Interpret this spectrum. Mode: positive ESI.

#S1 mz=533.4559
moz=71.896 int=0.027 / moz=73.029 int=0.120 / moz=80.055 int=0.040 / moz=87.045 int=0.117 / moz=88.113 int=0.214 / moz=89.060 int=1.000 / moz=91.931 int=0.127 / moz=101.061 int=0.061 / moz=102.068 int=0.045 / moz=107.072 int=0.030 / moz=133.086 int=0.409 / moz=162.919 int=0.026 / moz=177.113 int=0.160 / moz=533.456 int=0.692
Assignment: Likely formula C32H62O4 ([M+Na]+, ion C32H62NaO4+). Class: Fatty Acyls. Another ion of the same compound would help confirm this. It comes off at 1.5 min.
Peak assignments: 533.456 C32H62NaO4+ precursor | 101.061 C5H9O2+ | 87.045 C4H7O2+ | 73.029 C3H5O2+

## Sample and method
Source: Homo sapiens
Mass spectrometer: Q-Exactive
Preparation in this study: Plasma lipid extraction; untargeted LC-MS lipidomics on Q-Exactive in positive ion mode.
Material: plasma
Method: positive mode LC-MS, Q-Exactive
Clinical group: early-stage lung cancer
Data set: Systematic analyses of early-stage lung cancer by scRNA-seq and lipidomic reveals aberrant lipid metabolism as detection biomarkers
